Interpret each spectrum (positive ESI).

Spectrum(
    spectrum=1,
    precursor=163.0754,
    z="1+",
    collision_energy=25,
    ms2={57.070: 72, 73.028: (193, "C3H5O2+"), 82.104: 54, 83.083: 62, 89.060: 98, 89.118: 65, 93.980: 61, 95.049: (81, "C6H7O+"), 105.033: (999, "C7H5O+"), 116.070: 164, 117.070: (80, "C9H9+"), 127.018: 156, 145.065: (117, "C10H9O+"), 163.075: (335, "precursor")}
)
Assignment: Composition C10H11O2+; not identified further. Elutes at 1000 s.

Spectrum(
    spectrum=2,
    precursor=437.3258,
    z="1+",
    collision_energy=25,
    ms2={145.101: (130, "C11H13+"), 169.101: (94, "C13H13+"), 202.078: 225, 213.164: (142, "C16H21+"), 231.175: (113, "C16H23O+"), 239.179: (147, "C18H23+"), 251.180: 283, 257.190: 117, 275.201: (92, "C18H27O2+"), 283.206: 228, 297.220: 111, 299.139: 90, 347.274: (270, "C26H35+"), 348.277: 102, 365.284: (863, "C26H37O+"), 366.288: 254, 383.295: (999, "C26H39O2+"), 384.298: 215, 401.305: (724, "C26H41O3+"), 402.309: 114, 419.317: (200, "C26H43O4+"), 437.327: (229, "precursor")}
)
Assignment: C26H45O5+; most likely C26H44O5 as [M+H]+. No structure assigned. Class: Steroids and steroid derivatives. Elutes at 981 s.

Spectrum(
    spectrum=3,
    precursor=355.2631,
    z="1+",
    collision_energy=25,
    ms2={81.070: (101, "C6H9+"), 95.086: (68, "C7H11+"), 100.991: 43, 105.070: (69, "C8H9+"), 109.101: (58, "C8H13+"), 119.085: (57, "C9H11+"), 121.101: (56, "C9H13+"), 131.086: (62, "C10H11+"), 133.101: (124, "C10H13+"), 145.101: (73, "C11H13+"), 147.117: (82, "C11H15+"), 159.117: (135, "C12H15+"), 161.132: (44, "C12H17+"), 173.132: (46, "C13H17+"), 199.148: (69, "C15H19+"), 202.078: 99, 213.164: (98, "C16H21+"), 227.180: (63, "C17H23+"), 245.153: (48, "C16H21O2+"), 337.253: (69, "C24H33O+"), 338.257: 81, 355.264: (999, "precursor")}
)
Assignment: Composition C24H35O2+; not identified further. Class: Steroids and steroid derivatives. Elutes at 988 s.

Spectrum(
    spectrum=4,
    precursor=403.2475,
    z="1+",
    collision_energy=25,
    ms2={150.929: 63, 150.935: 102, 185.081: 66, 197.133: (84, "C15H17+"), 202.078: 117, 213.146: 302, 241.122: (109, "C16H17O2+"), 257.154: (140, "C17H21O2+"), 259.133: (61, "C16H19O3+"), 291.174: (74, "C21H23O+"), 303.211: (104, "C23H27+"), 321.222: (442, "C23H29O+"), 331.206: (80, "C24H27O+"), 339.232: (640, "C23H31O2+"), 340.236: 132, 349.216: (490, "C24H29O2+"), 350.219: 92, 367.227: (999, "C24H31O3+"), 368.231: 182, 385.238: (867, "C24H33O4+"), 386.241: 136, 403.249: (70, "precursor")}
)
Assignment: [M+H]+ of C24H34O5. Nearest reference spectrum Dehydrocholic acid, CC(CCC(=O)O)C1CCC2C3C(=O)CC4CC(=O)CCC4(C)C3CC(=O)C12C; the fit is partial, so an isomer is as likely. Belongs to Steroids and steroid derivatives. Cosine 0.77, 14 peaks. Elutes at 996 s.

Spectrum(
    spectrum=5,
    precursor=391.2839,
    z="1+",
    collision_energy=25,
    ms2={71.086: (88, "C5H11+"), 133.101: 36, 145.101: 33, 147.117: (61, "C11H15+"), 149.023: (999, "C8H5O3+"), 150.027: 46, 159.117: (46, "C12H15+"), 161.132: (141, "C12H17+"), 167.034: (161, "C8H7O4+"), 175.148: (52, "C13H19+"), 195.138: 36, 207.138: (78, "C13H19O2+"), 213.164: (58, "C16H21+"), 247.169: (55, "C16H23O2+"), 319.242: (57, "C24H31+"), 337.253: (248, "C24H33O+"), 338.256: 32, 355.263: (961, "C24H35O2+"), 356.267: 182, 373.274: (503, "C24H37O3+"), 374.277: 90, 391.284: (32, "precursor")}
)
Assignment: Composition C24H39O4+; not identified further. Class: Steroids and steroid derivatives. Elutes at 989 s.

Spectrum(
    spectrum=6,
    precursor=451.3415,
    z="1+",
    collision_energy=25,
    ms2={108.061: 108, 156.033: 100, 201.164: (151, "C15H21+"), 202.078: 323, 251.180: 320, 253.196: 123, 269.190: 152, 279.211: 157, 287.201: 180, 297.223: 129, 355.252: 121, 361.289: (287, "C27H37+"), 379.300: (999, "C27H39O+"), 380.303: 213, 385.310: (127, "C26H41O2+"), 393.666: 98, 397.310: (822, "C27H41O2+"), 398.313: 152, 415.321: (927, "C27H43O3+"), 416.324: 177, 433.331: (386, "C27H45O4+"), 434.335: 132}
)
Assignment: Composition C27H47O5+; not identified further. Elutes at 999 s.

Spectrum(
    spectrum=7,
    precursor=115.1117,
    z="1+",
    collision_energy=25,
    ms2={57.070: (668, "C4H9+"), 59.049: (999, "C3H7O+"), 61.962: 56, 69.070: (199, "C5H9+"), 70.065: 70, 71.029: 470, 72.028: 70, 74.060: 515, 79.054: 77, 86.060: 65}
)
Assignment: C7H15O+; most likely C7H14O as [M+H]+. No structure assigned. Elutes at 995 s.

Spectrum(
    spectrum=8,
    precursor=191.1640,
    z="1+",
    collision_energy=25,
    ms2={57.070: (208, "C4H9+"), 59.049: (999, "C3H7O+"), 108.904: 35}
)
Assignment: C10H23O3+; most likely C10H22O3 as [M+H]+. No structure assigned. Class: Organooxygen compounds. Elutes at 995 s.

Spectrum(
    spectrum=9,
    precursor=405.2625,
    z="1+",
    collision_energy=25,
    ms2={159.117: 44, 195.117: (54, "C15H15+"), 197.133: (38, "C15H17+"), 209.132: 38, 211.148: (38, "C16H19+"), 223.148: 34, 243.138: (86, "C16H19O2+"), 269.154: 42, 305.226: (293, "C23H29+"), 306.230: 53, 309.185: (54, "C21H25O2+"), 323.237: (431, "C23H31O+"), 324.240: 77, 333.221: (155, "C24H29O+"), 341.247: (46, "C23H33O2+"), 351.232: (999, "C24H31O2+"), 352.235: 200, 369.242: (829, "C24H33O3+"), 370.246: 168, 387.253: (630, "C24H35O4+"), 388.256: 123, 405.263: (87, "precursor")}
)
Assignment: 3a-7,12-diketo-cholanic-acid, C24H36O5, [M+H]+, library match (level 2). SMILES CC(CCC(=O)O)C1CCC2C3C(=O)CC4CC(O)CCC4(C)C3CC(=O)C12C A positional isomer or stereoisomer could give the same spectrum. Belongs to Lipids and lipid-like molecules / Steroids and steroid derivatives. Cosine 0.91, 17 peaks. Elutes at 969 s.

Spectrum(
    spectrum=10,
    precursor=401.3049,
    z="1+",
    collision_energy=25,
    ms2={84.083: 139, 85.101: (127, "C6H13+"), 111.044: (176, "C6H7O2+"), 147.117: (145, "C11H15+"), 150.927: 148, 150.937: 138, 164.856: 128, 187.148: (241, "C14H19+"), 202.078: 420, 283.205: (173, "C20H27O+"), 347.273: (385, "C26H35+"), 365.285: (999, "C26H37O+"), 383.295: (963, "C26H39O2+"), 401.306: (977, "precursor")}
)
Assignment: Precursor ion composition C26H41O3+; no structure assigned. Elutes at 983 s.

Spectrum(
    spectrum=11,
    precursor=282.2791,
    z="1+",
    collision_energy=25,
    ms2={56.050: (31, "C3H6N+"), 64.017: 12, 67.054: (30, "C5H7+"), 69.070: (30, "C5H9+"), 81.070: (41, "C6H9+"), 82.065: (16, "C5H8N+"), 83.086: (30, "C6H11+"), 85.101: (14, "C6H13+"), 89.060: 14, 93.070: (34, "C7H9+"), 95.086: (47, "C7H11+"), 97.101: (24, "C7H13+"), 107.086: (16, "C8H11+"), 136.002: 11, 163.109: 12, 165.090: 13, 176.874: 12, 202.078: 40, 252.269: (88, "C17H34N+"), 253.271: 18, 264.269: (76, "C18H34N+"), 282.279: (999, "precursor")}
)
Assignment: Composition C18H36NO+; not identified further. Elutes at 992 s.

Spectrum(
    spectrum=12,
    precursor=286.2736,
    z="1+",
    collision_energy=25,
    ms2={57.070: (23, "C4H9+"), 60.045: (42, "C2H6NO+"), 69.070: (21, "C5H9+"), 71.086: (18, "C5H11+"), 81.070: (20, "C6H9+"), 83.086: (20, "C6H11+"), 85.101: (14, "C6H13+"), 86.060: (17, "C4H8NO+"), 95.086: (35, "C7H11+"), 97.101: (14, "C7H13+"), 109.101: (18, "C8H13+"), 123.117: 10, 226.253: (20, "C15H32N+"), 238.253: (17, "C16H32N+"), 240.268: (76, "C16H34N+"), 241.272: 13, 250.253: (22, "C17H32N+"), 256.263: (290, "C16H34NO+"), 257.267: 36, 268.263: (217, "C17H34NO+"), 269.267: 32, 286.274: (999, "precursor")}
)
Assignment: C17H36NO2+; most likely C17H35NO2 as [M+H]+. No structure assigned. Elutes at 984 s.
Possible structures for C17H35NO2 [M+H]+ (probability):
16% 3-dehydro-15-methylhexadecasphinganine, CC(C)CCCCCCCCCCCC(=O)C(N)CO
7% 2-amino-1-hydroxyheptadecan-3-one, CCCCCCCCCCCCCCC(=O)C(N)CO
77% not listed

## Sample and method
Sample origin: Homo sapiens
Mass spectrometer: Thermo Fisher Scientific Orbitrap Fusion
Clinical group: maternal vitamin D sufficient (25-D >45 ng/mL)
Extract: methanol
Material: infant stool
Sample: sample source: Infant Stool MS Ionization; chromatography: Reversed phase; Phenomenex Luna C18 (100 mm x 1 mm, 3-micron, 100 angstrom Pore); vitamin d status: High
Data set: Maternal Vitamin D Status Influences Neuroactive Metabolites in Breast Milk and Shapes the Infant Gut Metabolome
